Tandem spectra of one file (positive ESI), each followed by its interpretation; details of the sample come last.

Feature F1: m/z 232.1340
MZ 132.0810; RelativeIntensity 26
MZ 133.0915; RelativeIntensity 13
MZ 134.0983; RelativeIntensity 45
MZ 135.1037; RelativeIntensity 63
MZ 146.0975; RelativeIntensity 47; annotation C10H12N+ loss of C4H6O2
MZ 147.1028; RelativeIntensity 18
MZ 148.1119; RelativeIntensity 15
MZ 158.0976; RelativeIntensity 60; annotation C11H12N+ loss of C3H6O2
MZ 160.0778; RelativeIntensity 26
MZ 161.0819; RelativeIntensity 94
MZ 162.0921; RelativeIntensity 83; annotation C10H12NO+ loss of C4H6O
MZ 174.0948; RelativeIntensity 43
MZ 175.0994; RelativeIntensity 139; annotation C11H13NO+•
MZ 176.1071; RelativeIntensity 130; annotation C11H14NO+ loss of C3H4O
MZ 189.0793; RelativeIntensity 323; annotation C11H11NO2+•
MZ 190.0836; RelativeIntensity 51
MZ 202.0846; RelativeIntensity 17
MZ 203.0959; RelativeIntensity 41
MZ 204.1021; RelativeIntensity 999; annotation C12H14NO2+ loss of C2H4
MZ 205.1053; RelativeIntensity 87
MZ 217.1101; RelativeIntensity 32
MZ 232.1347; RelativeIntensity 169; annotation C14H18NO2+ precursor
Result: Likely formula C14H17NO2 ([M+H]+, ion C14H18NO2+). Confidence 0.71. It comes off at 5.2 min.
Structure candidates for C14H17NO2 [M+H]+, most likely first: 0.17 6-ethoxy-2,2,4-trimethylquinolin-8-one, CCOC1=CC(=O)C2=NC(C)(C)C=C(C)C2=C1; 0.83 other

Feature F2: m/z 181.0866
MZ 79.0551; RelativeIntensity 105; annotation C6H7+
MZ 90.0479; RelativeIntensity 115
MZ 91.0560; RelativeIntensity 179
MZ 94.0424; RelativeIntensity 96
MZ 95.0501; RelativeIntensity 160; annotation C6H7O+ loss of C4H6O2
MZ 105.0425; RelativeIntensity 185
MZ 106.0411; RelativeIntensity 128; annotation C7H6O+•
MZ 107.0499; RelativeIntensity 192; annotation C7H7O+ loss of C3H6O2
MZ 109.0641; RelativeIntensity 186
MZ 121.0289; RelativeIntensity 101; annotation C7H5O2+ loss of C3H8O
MZ 121.0638; RelativeIntensity 153
MZ 122.0359; RelativeIntensity 109; annotation C7H6O2+•
MZ 123.0403; RelativeIntensity 106
MZ 135.0447; RelativeIntensity 170; annotation C8H7O2+ loss of C2H6O
MZ 136.0519; RelativeIntensity 471; annotation C8H8O2+•
MZ 137.0595; RelativeIntensity 612; annotation C8H9O2+ loss of C2H4O
MZ 138.0675; RelativeIntensity 203; annotation C8H10O2+•
MZ 148.0524; RelativeIntensity 999; annotation C9H8O2+•
MZ 149.0565; RelativeIntensity 214
MZ 151.0398; RelativeIntensity 361; annotation C8H7O3+ loss of C2H6
MZ 165.0528; RelativeIntensity 135
MZ 181.0854; RelativeIntensity 521; annotation C10H13O3+ precursor
Result: The ion is C10H13O3+. Confidence 1.00. It comes off at 3.5 min.
Structure candidates for C10H14O4 [M+H-H2O]+, most likely first: 0.16 3,4,5-Trimethoxybenzyl alcohol, COc1cc(CO)cc(OC)c1OC; 0.84 other

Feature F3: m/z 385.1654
MZ 151.0763; RelativeIntensity 999; annotation C9H11O2+
MZ 152.0780; RelativeIntensity 109
MZ 158.0769; RelativeIntensity 19
MZ 165.0550; RelativeIntensity 156; annotation C9H9O3+
MZ 166.0580; RelativeIntensity 28
MZ 174.0723; RelativeIntensity 18
MZ 189.0911; RelativeIntensity 111; annotation C12H13O2+
MZ 203.0510; RelativeIntensity 23
MZ 205.0992; RelativeIntensity 33
MZ 217.0878; RelativeIntensity 20
MZ 219.1028; RelativeIntensity 32
MZ 220.1080; RelativeIntensity 17
MZ 324.1353; RelativeIntensity 22
MZ 355.1573; RelativeIntensity 50
MZ 383.1259; RelativeIntensity 18
MZ 385.1643; RelativeIntensity 45; annotation C22H25O6+ precursor
Result: The ion is C22H25O6+. Confidence 0.99. It comes off at 5.0 min.

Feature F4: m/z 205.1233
MZ 91.0555; RelativeIntensity 306; annotation C7H7+
MZ 95.0502; RelativeIntensity 165; annotation C6H7O+
MZ 105.0710; RelativeIntensity 518; annotation C8H9+
MZ 107.0869; RelativeIntensity 287; annotation C8H11+ loss of C5H6O2
MZ 115.0540; RelativeIntensity 157; annotation C9H7+ loss of C4H10O2
MZ 117.0712; RelativeIntensity 153; annotation C9H9+ loss of C4H8O2
MZ 119.0852; RelativeIntensity 520; annotation C9H11+ loss of C4H6O2
MZ 121.0654; RelativeIntensity 999; annotation C8H9O+ loss of C5H8O
MZ 121.1004; RelativeIntensity 197
MZ 123.0814; RelativeIntensity 257; annotation C8H11O+ loss of C5H6O
MZ 128.0642; RelativeIntensity 187
MZ 129.0707; RelativeIntensity 525; annotation C10H9+ loss of C3H8O2
MZ 130.0782; RelativeIntensity 410; annotation C10H10+•
MZ 133.1003; RelativeIntensity 197
MZ 135.0801; RelativeIntensity 174; annotation C9H11O+ loss of C4H6O
MZ 135.1178; RelativeIntensity 332; annotation C10H15+ loss of C3H2O2
MZ 144.0942; RelativeIntensity 349; annotation C11H12+•
MZ 145.1008; RelativeIntensity 324; annotation C11H13+ loss of C2H4O2
MZ 147.0818; RelativeIntensity 811; annotation C10H11O+ loss of C3H6O
MZ 148.0892; RelativeIntensity 209; annotation C10H12O+•
MZ 163.1127; RelativeIntensity 862; annotation C11H15O+ loss of C2H2O
MZ 172.0902; RelativeIntensity 192
Result: The ion is C13H17O2+. Confidence 1.00. It comes off at 4.8 min.

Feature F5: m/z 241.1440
MZ 81.0707; RelativeIntensity 87; annotation C6H9+
MZ 91.0547; RelativeIntensity 124; annotation C7H7+
MZ 93.0702; RelativeIntensity 84; annotation C7H9+
MZ 95.0505; RelativeIntensity 101
MZ 105.0704; RelativeIntensity 83; annotation C8H9+
MZ 107.0501; RelativeIntensity 114; annotation C7H7O+
MZ 107.0858; RelativeIntensity 151; annotation C8H11+
MZ 109.0654; RelativeIntensity 129; annotation C7H9O+
MZ 109.1014; RelativeIntensity 591; annotation C8H13+
MZ 111.0808; RelativeIntensity 402; annotation C7H11O+
MZ 119.0859; RelativeIntensity 174; annotation C9H11+
MZ 121.0654; RelativeIntensity 131; annotation C8H9O+
MZ 121.1024; RelativeIntensity 95; annotation C9H13+
MZ 122.0732; RelativeIntensity 538; annotation C8H10O+•
MZ 123.0808; RelativeIntensity 659; annotation C8H11O+
MZ 125.0969; RelativeIntensity 454; annotation C8H13O+
MZ 133.1013; RelativeIntensity 98; annotation C10H13+
MZ 135.0805; RelativeIntensity 170; annotation C9H11O+
MZ 137.0968; RelativeIntensity 999; annotation C9H13O+
MZ 138.1015; RelativeIntensity 144
MZ 139.0759; RelativeIntensity 124; annotation C8H11O2+
MZ 153.0920; RelativeIntensity 378; annotation C9H13O2+ loss of C4H8O2
Result: Likely formula C13H20O4 ([M+H]+, ion C13H21O4+). Confidence 0.98. It comes off at 3.2 min.

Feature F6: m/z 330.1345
MZ 107.0489; RelativeIntensity 188; annotation C7H7O+
MZ 119.0498; RelativeIntensity 218; annotation C8H7O+
MZ 121.0650; RelativeIntensity 291; annotation C8H9O+
MZ 123.0448; RelativeIntensity 311; annotation C7H7O2+
MZ 134.0610; RelativeIntensity 112; annotation C8H8NO+
MZ 135.0692; RelativeIntensity 350; annotation C8H9NO+•
MZ 146.0610; RelativeIntensity 121; annotation C9H8NO+
MZ 147.0454; RelativeIntensity 134; annotation C9H7O2+
MZ 147.0677; RelativeIntensity 106; annotation C9H9NO+•
MZ 148.0764; RelativeIntensity 786; annotation C9H10NO+
MZ 149.0618; RelativeIntensity 107
MZ 149.0784; RelativeIntensity 101
MZ 160.0768; RelativeIntensity 117; annotation C10H10NO+
MZ 165.0553; RelativeIntensity 117; annotation C9H9O3+
MZ 165.0799; RelativeIntensity 88
MZ 227.1076; RelativeIntensity 999; annotation C15H15O2+
MZ 228.1095; RelativeIntensity 206
MZ 251.0930; RelativeIntensity 112; annotation C13H15O5+ loss of C5H5N
MZ 264.1019; RelativeIntensity 143
MZ 266.1172; RelativeIntensity 490
MZ 284.1284; RelativeIntensity 693; annotation C17H18NO3+ loss of CH2O2
MZ 285.1312; RelativeIntensity 95
Result: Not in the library, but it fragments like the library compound (O=C(O)C(Cc1ccc(O)cc1)NC(C(=O)O)c1ccccc1) offset by +14.0157 = +CH2. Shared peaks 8, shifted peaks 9. Ion C18H20NO5+, neutral C18H19NO5. The scaffold is a hypothesis. It comes off at 3.3 min.

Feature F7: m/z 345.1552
MZ 69.0343; RelativeIntensity 37
MZ 71.0512; RelativeIntensity 30
MZ 81.0344; RelativeIntensity 68; annotation C5H5O+
MZ 91.0556; RelativeIntensity 98; annotation C7H7+
MZ 93.0711; RelativeIntensity 161; annotation C7H9+
MZ 95.0860; RelativeIntensity 686; annotation C7H11+
MZ 96.0905; RelativeIntensity 65
MZ 97.0294; RelativeIntensity 187; annotation C5H5O2+
MZ 99.0449; RelativeIntensity 85; annotation C5H7O2+
MZ 109.0295; RelativeIntensity 229; annotation C6H5O2+
MZ 109.1021; RelativeIntensity 380; annotation C8H13+
MZ 110.1072; RelativeIntensity 39
MZ 113.0598; RelativeIntensity 65; annotation C6H9O2+
MZ 119.0861; RelativeIntensity 381; annotation C9H11+
MZ 127.0393; RelativeIntensity 195; annotation C6H7O3+
MZ 137.0964; RelativeIntensity 999; annotation C9H13O+
MZ 138.0995; RelativeIntensity 92
MZ 147.0818; RelativeIntensity 36
MZ 155.1070; RelativeIntensity 187; annotation C9H15O2+
MZ 165.0909; RelativeIntensity 141; annotation C10H13O2+
MZ 183.1032; RelativeIntensity 45; annotation C10H15O3+
MZ 185.1174; RelativeIntensity 45; annotation C10H17O3+
Result: Likely formula C16H24O8 ([M+H]+, ion C16H25O8+). Confidence 0.71. It comes off at 3.8 min.

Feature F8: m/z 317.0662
MZ 134.0369; RelativeIntensity 15
MZ 169.0158; RelativeIntensity 11
MZ 228.0445; RelativeIntensity 21
MZ 257.0445; RelativeIntensity 14
MZ 273.0401; RelativeIntensity 14
MZ 274.0460; RelativeIntensity 23
MZ 285.0389; RelativeIntensity 46
MZ 286.0439; RelativeIntensity 10
MZ 301.0357; RelativeIntensity 46; annotation C15H9O7+ loss of CH4
MZ 302.0430; RelativeIntensity 999; annotation C15H10O7+•
MZ 303.0459; RelativeIntensity 132
MZ 304.0510; RelativeIntensity 21
MZ 317.0657; RelativeIntensity 331; annotation C16H13O7+ precursor
Result: The ion is C16H13O7+. Likely class: Flavonoids. Confidence 1.00. It comes off at 4.9 min.

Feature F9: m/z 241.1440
MZ 83.0503; RelativeIntensity 146; annotation C5H7O+
MZ 97.0652; RelativeIntensity 115; annotation C6H9O+
MZ 107.0850; RelativeIntensity 221
MZ 109.0657; RelativeIntensity 240; annotation C7H9O+
MZ 109.1004; RelativeIntensity 290
MZ 111.0447; RelativeIntensity 132; annotation C6H7O2+
MZ 111.0808; RelativeIntensity 605; annotation C7H11O+
MZ 119.0861; RelativeIntensity 159; annotation C9H11+
MZ 122.0739; RelativeIntensity 164; annotation C8H10O+•
MZ 123.0446; RelativeIntensity 137; annotation C7H7O2+
MZ 125.0963; RelativeIntensity 999; annotation C8H13O+
MZ 133.1033; RelativeIntensity 118
MZ 135.0813; RelativeIntensity 223; annotation C9H11O+
MZ 136.0865; RelativeIntensity 125
MZ 137.0966; RelativeIntensity 633; annotation C9H13O+
MZ 139.0756; RelativeIntensity 765; annotation C8H11O2+
MZ 139.1118; RelativeIntensity 136; annotation C9H15O+
MZ 141.0535; RelativeIntensity 109
MZ 153.0910; RelativeIntensity 413; annotation C9H13O2+ loss of C4H8O2
MZ 154.0985; RelativeIntensity 164
MZ 157.0506; RelativeIntensity 109; annotation C7H9O4+ loss of C6H12
MZ 181.0869; RelativeIntensity 204; annotation C10H13O3+ loss of C3H8O
Result: Likely formula C13H20O4 ([M+H]+, ion C13H21O4+). Confidence 0.94. It comes off at 3.9 min.

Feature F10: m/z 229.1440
MZ 67.0557; RelativeIntensity 46
MZ 71.0505; RelativeIntensity 31
MZ 79.0509; RelativeIntensity 19
MZ 81.0691; RelativeIntensity 46
MZ 91.0555; RelativeIntensity 191; annotation C7H7+
MZ 93.0703; RelativeIntensity 260; annotation C7H9+
MZ 94.0750; RelativeIntensity 18
MZ 95.0583; RelativeIntensity 31
MZ 95.0864; RelativeIntensity 999; annotation C7H11+
MZ 96.0892; RelativeIntensity 90
MZ 99.0797; RelativeIntensity 33
MZ 107.0830; RelativeIntensity 31
MZ 109.0670; RelativeIntensity 61
MZ 109.1015; RelativeIntensity 617; annotation C8H13+
MZ 110.1046; RelativeIntensity 42
MZ 113.0598; RelativeIntensity 39
MZ 117.0691; RelativeIntensity 30
MZ 119.0857; RelativeIntensity 256; annotation C9H11+
MZ 129.0721; RelativeIntensity 24
MZ 137.0970; RelativeIntensity 480; annotation C9H13O+ loss of C3H8O3
MZ 147.0815; RelativeIntensity 29
MZ 165.0908; RelativeIntensity 24
Result: Likely formula C12H20O4 ([M+H]+, ion C12H21O4+). Confidence 0.97. It comes off at 5.6 min.

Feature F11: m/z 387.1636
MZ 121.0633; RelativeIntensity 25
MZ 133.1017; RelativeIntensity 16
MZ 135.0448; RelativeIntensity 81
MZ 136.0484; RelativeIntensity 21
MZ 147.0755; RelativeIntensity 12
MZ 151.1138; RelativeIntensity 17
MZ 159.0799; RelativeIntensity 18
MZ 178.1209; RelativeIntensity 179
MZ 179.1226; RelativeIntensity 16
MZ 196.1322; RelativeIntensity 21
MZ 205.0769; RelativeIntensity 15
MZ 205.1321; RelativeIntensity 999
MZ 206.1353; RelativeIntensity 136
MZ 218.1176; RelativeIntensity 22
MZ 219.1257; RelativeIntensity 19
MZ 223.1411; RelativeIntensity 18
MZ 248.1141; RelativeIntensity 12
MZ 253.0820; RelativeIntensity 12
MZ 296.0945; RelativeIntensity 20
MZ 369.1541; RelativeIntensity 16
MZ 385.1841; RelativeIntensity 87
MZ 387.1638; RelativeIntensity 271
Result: No annotation. It comes off at 4.1 min.

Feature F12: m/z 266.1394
MZ 84.0813; RelativeIntensity 92; annotation C5H10N+
MZ 105.0344; RelativeIntensity 82; annotation C7H5O+
MZ 121.0652; RelativeIntensity 922; annotation C8H9O+
MZ 122.0685; RelativeIntensity 90
MZ 132.0451; RelativeIntensity 117; annotation C8H6NO+
MZ 133.0536; RelativeIntensity 93
MZ 135.0440; RelativeIntensity 75; annotation C8H7O2+
MZ 146.0618; RelativeIntensity 73
MZ 147.0695; RelativeIntensity 477
MZ 148.0757; RelativeIntensity 281; annotation C9H10NO+
MZ 149.0602; RelativeIntensity 102; annotation C9H9O2+
MZ 160.0752; RelativeIntensity 115
MZ 163.1128; RelativeIntensity 617; annotation C11H15O+
MZ 164.1166; RelativeIntensity 67
MZ 165.0760; RelativeIntensity 70
MZ 167.0566; RelativeIntensity 172
MZ 186.0934; RelativeIntensity 111
MZ 187.0992; RelativeIntensity 169; annotation C12H13NO+•
MZ 202.1235; RelativeIntensity 999; annotation C13H16NO+ loss of CH2O2 + H2O
MZ 203.1261; RelativeIntensity 108
MZ 220.1348; RelativeIntensity 564; annotation C13H18NO2+ loss of CH2O2
MZ 221.1340; RelativeIntensity 51
Result: The ion is C14H20NO4+. Confidence 1.00. It comes off at 3.0 min.

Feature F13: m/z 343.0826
MZ 157.0289; RelativeIntensity 64
MZ 175.0400; RelativeIntensity 31
MZ 236.0480; RelativeIntensity 24
MZ 250.0630; RelativeIntensity 10
MZ 251.0697; RelativeIntensity 10
MZ 279.0660; RelativeIntensity 999; annotation C17H11O4+ loss of CH2O2 + H2O
MZ 280.0688; RelativeIntensity 157
MZ 281.0787; RelativeIntensity 40
MZ 295.0620; RelativeIntensity 14
MZ 297.0763; RelativeIntensity 107; annotation C17H13O5+ loss of CH2O2
MZ 298.0833; RelativeIntensity 12
Result: The ion is C18H15O7+. Confidence 0.99. It comes off at 5.3 min.

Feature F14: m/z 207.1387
MZ 81.0710; RelativeIntensity 336; annotation C6H9+
MZ 85.0291; RelativeIntensity 999; annotation C4H5O2+
MZ 91.0551; RelativeIntensity 272; annotation C7H7+
MZ 93.0708; RelativeIntensity 262; annotation C7H9+
MZ 95.0866; RelativeIntensity 433; annotation C7H11+
MZ 105.0703; RelativeIntensity 579; annotation C8H9+
MZ 107.0858; RelativeIntensity 221; annotation C8H11+
MZ 109.1019; RelativeIntensity 444; annotation C8H13+ loss of C5H6O2
MZ 119.0853; RelativeIntensity 721; annotation C9H11+ loss of C4H8O2
MZ 121.0649; RelativeIntensity 366; annotation C8H9O+ loss of C5H10O
MZ 121.1008; RelativeIntensity 454; annotation C9H13+ loss of C4H6O2
MZ 123.1174; RelativeIntensity 497; annotation C9H15+ loss of C4H4O2
MZ 125.0599; RelativeIntensity 385; annotation C7H9O2+ loss of C6H10
MZ 131.0863; RelativeIntensity 579; annotation C10H11+ loss of C3H8O2
MZ 133.0659; RelativeIntensity 240; annotation C9H9O+ loss of C4H10O
MZ 145.1021; RelativeIntensity 262; annotation C11H13+ loss of C2H6O2
MZ 147.0794; RelativeIntensity 241
MZ 147.1176; RelativeIntensity 434; annotation C11H15+ loss of C2H4O2
MZ 149.0980; RelativeIntensity 418
MZ 151.0752; RelativeIntensity 268; annotation C9H11O2+ loss of C4H8
MZ 156.0951; RelativeIntensity 197
MZ 159.0818; RelativeIntensity 253; annotation C11H11O+ loss of C2H8O
Result: The ion is C13H19O2+. Confidence 1.00. It comes off at 3.4 min.

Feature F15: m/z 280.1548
MZ 98.0974; RelativeIntensity 97; annotation C6H12N+
MZ 121.0655; RelativeIntensity 999; annotation C8H9O+
MZ 122.0684; RelativeIntensity 94
MZ 132.0452; RelativeIntensity 133; annotation C8H6NO+
MZ 133.0636; RelativeIntensity 99
MZ 135.0456; RelativeIntensity 67; annotation C8H7O2+
MZ 135.0803; RelativeIntensity 143; annotation C9H11O+
MZ 147.0684; RelativeIntensity 322; annotation C9H9NO+•
MZ 148.0762; RelativeIntensity 494; annotation C9H10NO+
MZ 149.0605; RelativeIntensity 163; annotation C9H9O2+
MZ 160.0777; RelativeIntensity 160
MZ 165.0789; RelativeIntensity 68
MZ 166.0872; RelativeIntensity 72; annotation C9H12NO2+
MZ 177.1282; RelativeIntensity 221; annotation C12H17O+
MZ 186.0924; RelativeIntensity 176; annotation C12H12NO+ loss of C3H10O3
MZ 187.1002; RelativeIntensity 125; annotation C12H13NO+•
MZ 200.1048; RelativeIntensity 53
MZ 201.1160; RelativeIntensity 48
MZ 216.1396; RelativeIntensity 671; annotation C14H18NO+ loss of CH2O2 + H2O
MZ 217.1416; RelativeIntensity 69
MZ 234.1493; RelativeIntensity 736; annotation C14H20NO2+ loss of CH2O2
MZ 235.1545; RelativeIntensity 96
Result: The ion is C15H22NO4+. Confidence 1.00. It comes off at 3.6 min.

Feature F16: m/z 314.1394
MZ 91.0548; RelativeIntensity 121; annotation C7H7+
MZ 103.0546; RelativeIntensity 88; annotation C8H7+
MZ 119.0738; RelativeIntensity 100
MZ 121.0650; RelativeIntensity 315; annotation C8H9O+
MZ 132.0453; RelativeIntensity 101; annotation C8H6NO+
MZ 132.0818; RelativeIntensity 581; annotation C9H10N+
MZ 147.0675; RelativeIntensity 366; annotation C9H9NO+•
MZ 148.0764; RelativeIntensity 153; annotation C9H10NO+
MZ 149.0604; RelativeIntensity 142; annotation C9H9O2+
MZ 165.0779; RelativeIntensity 158
MZ 207.1025; RelativeIntensity 205; annotation C12H15O3+
MZ 211.1122; RelativeIntensity 999; annotation C15H15O+
MZ 212.1146; RelativeIntensity 153
MZ 218.0964; RelativeIntensity 91; annotation C16H12N+ loss of C2H8O4
MZ 219.1041; RelativeIntensity 96
MZ 234.0931; RelativeIntensity 73; annotation C16H12NO+ loss of C2H8O3
MZ 235.1000; RelativeIntensity 110; annotation C16H13NO+•
MZ 236.1050; RelativeIntensity 77
MZ 248.1069; RelativeIntensity 150
MZ 250.1226; RelativeIntensity 632
MZ 251.1269; RelativeIntensity 95
MZ 268.1333; RelativeIntensity 425; annotation C17H18NO2+ loss of CH2O2
Result: Likely formula C18H19NO4 ([M+H]+, ion C18H20NO4+). Confidence 1.00. It comes off at 4.1 min.

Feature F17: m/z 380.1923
MZ 93.0702; RelativeIntensity 137; annotation C7H9+
MZ 95.0864; RelativeIntensity 379; annotation C7H11+
MZ 97.0296; RelativeIntensity 180; annotation C5H5O2+
MZ 109.0295; RelativeIntensity 410; annotation C6H5O2+
MZ 109.1014; RelativeIntensity 296; annotation C8H13+
MZ 119.0860; RelativeIntensity 222; annotation C9H11+
MZ 121.1017; RelativeIntensity 74; annotation C9H13+
MZ 127.0395; RelativeIntensity 466; annotation C6H7O3+
MZ 137.0972; RelativeIntensity 999; annotation C9H13O+
MZ 138.0997; RelativeIntensity 126
MZ 139.1125; RelativeIntensity 136; annotation C9H15O+
MZ 147.0808; RelativeIntensity 85; annotation C10H11O+
MZ 155.1080; RelativeIntensity 395; annotation C9H15O2+
MZ 165.0919; RelativeIntensity 318; annotation C10H13O2+
MZ 183.1031; RelativeIntensity 217; annotation C10H15O3+
MZ 201.1105; RelativeIntensity 101
MZ 203.1288; RelativeIntensity 165; annotation C10H19O4+
MZ 245.1187; RelativeIntensity 89; annotation C15H17O3+
MZ 275.0813; RelativeIntensity 104
MZ 309.1317; RelativeIntensity 84
MZ 327.1459; RelativeIntensity 148; annotation C16H23O7+ loss of 2 H2O + NH3
MZ 345.1559; RelativeIntensity 113; annotation C16H25O8+ loss of H2O + NH3
Result: Likely formula C16H26O9 ([M+NH4]+, ion C16H30NO9+). Confidence 0.98. It comes off at 3.9 min.

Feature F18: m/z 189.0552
MZ 77.0400; RelativeIntensity 31
MZ 79.0555; RelativeIntensity 45
MZ 89.0396; RelativeIntensity 43; annotation C7H5+
MZ 90.0469; RelativeIntensity 124; annotation C7H6+•
MZ 91.0523; RelativeIntensity 24
MZ 92.0289; RelativeIntensity 16
MZ 95.0499; RelativeIntensity 29
MZ 102.0463; RelativeIntensity 23
MZ 103.0552; RelativeIntensity 166; annotation C8H7+ loss of C3H2O3
MZ 104.0585; RelativeIntensity 11
MZ 105.0452; RelativeIntensity 74
MZ 105.0704; RelativeIntensity 83; annotation C8H9+ loss of C3O3
MZ 115.0550; RelativeIntensity 14
MZ 118.0420; RelativeIntensity 428; annotation C8H6O+•
MZ 119.0458; RelativeIntensity 21
MZ 129.0460; RelativeIntensity 22
MZ 132.0578; RelativeIntensity 14
MZ 133.0650; RelativeIntensity 999; annotation C9H9O+ loss of C2O2
MZ 134.0680; RelativeIntensity 71
MZ 135.0523; RelativeIntensity 11
MZ 145.0872; RelativeIntensity 12
MZ 161.0593; RelativeIntensity 16
Result: The ion is C11H9O3+. Confidence 0.99. It comes off at 4.1 min.

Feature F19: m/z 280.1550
MZ 98.0977; RelativeIntensity 95; annotation C6H12N+
MZ 105.0698; RelativeIntensity 54; annotation C8H9+
MZ 121.0645; RelativeIntensity 999; annotation C8H9O+
MZ 132.0443; RelativeIntensity 76; annotation C8H6NO+
MZ 133.0515; RelativeIntensity 138
MZ 135.0813; RelativeIntensity 138; annotation C9H11O+
MZ 136.0825; RelativeIntensity 56
MZ 146.0598; RelativeIntensity 71; annotation C9H8NO+
MZ 147.0683; RelativeIntensity 349; annotation C9H9NO+•
MZ 148.0762; RelativeIntensity 372; annotation C9H10NO+
MZ 149.0620; RelativeIntensity 171
MZ 160.0767; RelativeIntensity 112; annotation C10H10NO+
MZ 161.0974; RelativeIntensity 62; annotation C11H13O+
MZ 165.0800; RelativeIntensity 65
MZ 177.1283; RelativeIntensity 144; annotation C12H17O+
MZ 186.0945; RelativeIntensity 191
MZ 187.0983; RelativeIntensity 105
MZ 200.1070; RelativeIntensity 65; annotation C13H14NO+ loss of C2H8O3
MZ 216.1391; RelativeIntensity 435; annotation C14H18NO+ loss of CH2O2 + H2O
MZ 217.1400; RelativeIntensity 62
MZ 234.1494; RelativeIntensity 659; annotation C14H20NO2+ loss of CH2O2
MZ 235.1460; RelativeIntensity 76
Result: The ion is C15H22NO4+. Confidence 1.00. It comes off at 3.6 min.

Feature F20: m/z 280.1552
MZ 84.0454; RelativeIntensity 90; annotation C4H6NO+
MZ 114.0548; RelativeIntensity 472; annotation C5H8NO2+
MZ 121.0654; RelativeIntensity 999; annotation C8H9O+
MZ 122.0689; RelativeIntensity 70
MZ 132.0453; RelativeIntensity 114; annotation C8H6NO+
MZ 133.0649; RelativeIntensity 186; annotation C9H9O+
MZ 134.0686; RelativeIntensity 44
MZ 135.0417; RelativeIntensity 52
MZ 135.0806; RelativeIntensity 104; annotation C9H11O+
MZ 142.0503; RelativeIntensity 302; annotation C6H8NO3+
MZ 147.0697; RelativeIntensity 270
MZ 148.0760; RelativeIntensity 173; annotation C9H10NO+
MZ 149.0601; RelativeIntensity 54; annotation C9H9O2+
MZ 160.0765; RelativeIntensity 210; annotation C10H10NO+
MZ 165.0802; RelativeIntensity 55
MZ 174.0926; RelativeIntensity 79; annotation C11H12NO+
MZ 175.0784; RelativeIntensity 57
MZ 177.1266; RelativeIntensity 91
MZ 204.1036; RelativeIntensity 139; annotation C12H14NO2+ loss of C3H8O2
MZ 216.1386; RelativeIntensity 121; annotation C14H18NO+ loss of CH2O2 + H2O
MZ 234.1505; RelativeIntensity 309; annotation C14H20NO2+ loss of CH2O2
MZ 235.1534; RelativeIntensity 47
Result: The ion is C15H22NO4+. Confidence 1.00. It comes off at 3.8 min.

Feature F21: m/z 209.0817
MZ 91.0554; RelativeIntensity 144; annotation C7H7+ benzyl/tropylium
MZ 102.0461; RelativeIntensity 60
MZ 103.0551; RelativeIntensity 74; annotation C8H7+
MZ 105.0343; RelativeIntensity 95; annotation C7H5O+
MZ 105.0706; RelativeIntensity 95
MZ 117.0363; RelativeIntensity 77
MZ 118.0406; RelativeIntensity 103
MZ 119.0489; RelativeIntensity 284; annotation C8H7O+ loss of C3H6O3
MZ 120.0565; RelativeIntensity 154; annotation C8H8O+•
MZ 130.0416; RelativeIntensity 50
MZ 132.0570; RelativeIntensity 415; annotation C9H8O+•
MZ 133.0285; RelativeIntensity 232; annotation C8H5O2+ loss of C3H8O2
MZ 133.0584; RelativeIntensity 118
MZ 147.0444; RelativeIntensity 178; annotation C9H7O2+ coumaroyl acylium
MZ 148.0524; RelativeIntensity 644; annotation C9H8O2+•
MZ 149.0572; RelativeIntensity 46
MZ 160.0499; RelativeIntensity 115
MZ 163.0757; RelativeIntensity 999; annotation C10H11O2+ loss of CH2O2
MZ 164.0796; RelativeIntensity 113
MZ 176.0470; RelativeIntensity 120; annotation C10H8O3+•
MZ 191.0723; RelativeIntensity 670
MZ 192.0753; RelativeIntensity 43
Result: [M+H]+, C11H12O4, COc1ccc(C=CC(=O)O)cc1OC, 3,4-Dimethoxycinnamic acid [level 2]. It comes off at 4.3 min.

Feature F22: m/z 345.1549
MZ 67.0524; RelativeIntensity 44
MZ 93.0709; RelativeIntensity 77; annotation C7H9+
MZ 95.0506; RelativeIntensity 39
MZ 95.0858; RelativeIntensity 577; annotation C7H11+
MZ 96.0894; RelativeIntensity 65
MZ 97.0294; RelativeIntensity 53; annotation C5H5O2+
MZ 99.0442; RelativeIntensity 61; annotation C5H7O2+
MZ 109.0304; RelativeIntensity 42
MZ 109.1016; RelativeIntensity 413; annotation C8H13+
MZ 113.0635; RelativeIntensity 46
MZ 119.0849; RelativeIntensity 198
MZ 127.0388; RelativeIntensity 286; annotation C6H7O3+
MZ 135.0823; RelativeIntensity 45
MZ 137.0661; RelativeIntensity 85
MZ 137.0968; RelativeIntensity 999; annotation C9H13O+
MZ 155.1074; RelativeIntensity 196; annotation C9H15O2+
MZ 165.0571; RelativeIntensity 41
MZ 165.0927; RelativeIntensity 163; annotation C10H13O2+
MZ 181.0608; RelativeIntensity 60
MZ 181.0843; RelativeIntensity 109
MZ 183.1031; RelativeIntensity 63; annotation C10H15O3+
MZ 269.1013; RelativeIntensity 40
Result: The ion is C16H25O8+. Confidence 0.97. It comes off at 3.7 min.

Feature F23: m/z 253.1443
MZ 105.0700; RelativeIntensity 86; annotation C8H9+
MZ 107.0861; RelativeIntensity 149; annotation C8H11+
MZ 109.0651; RelativeIntensity 999; annotation C7H9O+
MZ 119.0862; RelativeIntensity 98; annotation C9H11+
MZ 121.1008; RelativeIntensity 118; annotation C9H13+
MZ 123.0811; RelativeIntensity 129; annotation C8H11O+
MZ 133.1014; RelativeIntensity 223; annotation C10H13+
MZ 135.0804; RelativeIntensity 283; annotation C9H11O+
MZ 137.0594; RelativeIntensity 148; annotation C8H9O2+
MZ 147.0831; RelativeIntensity 87
MZ 147.1170; RelativeIntensity 373; annotation C11H15+
MZ 149.0963; RelativeIntensity 114; annotation C10H13O+
MZ 151.0768; RelativeIntensity 152; annotation C9H11O2+
MZ 151.1124; RelativeIntensity 269; annotation C10H15O+
MZ 160.0890; RelativeIntensity 77
MZ 161.1332; RelativeIntensity 139; annotation C12H17+ loss of C2H4O4
MZ 175.1128; RelativeIntensity 482; annotation C12H15O+ loss of C2H6O3
MZ 176.1175; RelativeIntensity 87
MZ 189.1279; RelativeIntensity 76; annotation C13H17O+ loss of CH2O2 + H2O
MZ 193.1227; RelativeIntensity 429; annotation C12H17O2+ loss of C2H4O2
MZ 195.1024; RelativeIntensity 101; annotation C11H15O3+ loss of C3H6O
MZ 197.0792; RelativeIntensity 81
Result: The ion is C14H21O4+. Confidence 1.00. It comes off at 4.5 min.

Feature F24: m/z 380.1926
MZ 93.0723; RelativeIntensity 64
MZ 95.0867; RelativeIntensity 368; annotation C7H11+
MZ 97.0284; RelativeIntensity 118; annotation C5H5O2+
MZ 109.0293; RelativeIntensity 156; annotation C6H5O2+
MZ 109.1029; RelativeIntensity 240
MZ 119.0857; RelativeIntensity 220; annotation C9H11+
MZ 127.0409; RelativeIntensity 247
MZ 135.0445; RelativeIntensity 131; annotation C8H7O2+
MZ 137.0963; RelativeIntensity 999; annotation C9H13O+
MZ 138.0990; RelativeIntensity 67
MZ 147.0846; RelativeIntensity 74
MZ 155.1078; RelativeIntensity 410; annotation C9H15O2+
MZ 165.0920; RelativeIntensity 250; annotation C10H13O2+
MZ 183.1010; RelativeIntensity 194
MZ 193.0713; RelativeIntensity 87; annotation C7H13O6+
MZ 201.1094; RelativeIntensity 89
MZ 203.1277; RelativeIntensity 93; annotation C10H19O4+
MZ 218.1191; RelativeIntensity 61; annotation C13H16NO2+
MZ 253.0738; RelativeIntensity 66
MZ 257.0742; RelativeIntensity 72
MZ 309.1319; RelativeIntensity 96
MZ 327.1462; RelativeIntensity 224; annotation C16H23O7+ loss of 2 H2O + NH3
Result: Likely formula C16H26O9 ([M+NH4]+, ion C16H30NO9+). Confidence 0.96. It comes off at 3.9 min.

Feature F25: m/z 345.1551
MZ 69.0345; RelativeIntensity 50; annotation C4H5O+
MZ 81.0342; RelativeIntensity 50; annotation C5H5O+
MZ 91.0556; RelativeIntensity 78; annotation C7H7+
MZ 93.0708; RelativeIntensity 117; annotation C7H9+
MZ 95.0860; RelativeIntensity 702; annotation C7H11+
MZ 96.0900; RelativeIntensity 49
MZ 97.0296; RelativeIntensity 101; annotation C5H5O2+
MZ 99.0439; RelativeIntensity 80; annotation C5H7O2+
MZ 101.0607; RelativeIntensity 35
MZ 109.0293; RelativeIntensity 109; annotation C6H5O2+
MZ 109.1020; RelativeIntensity 414; annotation C8H13+
MZ 110.1050; RelativeIntensity 31
MZ 113.0607; RelativeIntensity 62; annotation C6H9O2+
MZ 119.0860; RelativeIntensity 343; annotation C9H11+
MZ 120.0901; RelativeIntensity 34
MZ 127.0386; RelativeIntensity 107; annotation C6H7O3+
MZ 137.0961; RelativeIntensity 999; annotation C9H13O+
MZ 138.1002; RelativeIntensity 79
MZ 147.0806; RelativeIntensity 45; annotation C10H11O+
MZ 155.1067; RelativeIntensity 220; annotation C9H15O2+
MZ 165.0917; RelativeIntensity 145; annotation C10H13O2+
MZ 183.1012; RelativeIntensity 54
Result: Likely formula C16H24O8 ([M+H]+, ion C16H25O8+). Confidence 0.71. It comes off at 3.8 min.

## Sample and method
Source given for the study: food metagenome
MS platform: maXis
Preparation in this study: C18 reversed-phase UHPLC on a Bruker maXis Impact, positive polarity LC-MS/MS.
Run details: material: corsican honey; method: maXis Impact C18 RP-UHPLC positive mode; setting: food
Study: GFOP CMI workshop test data
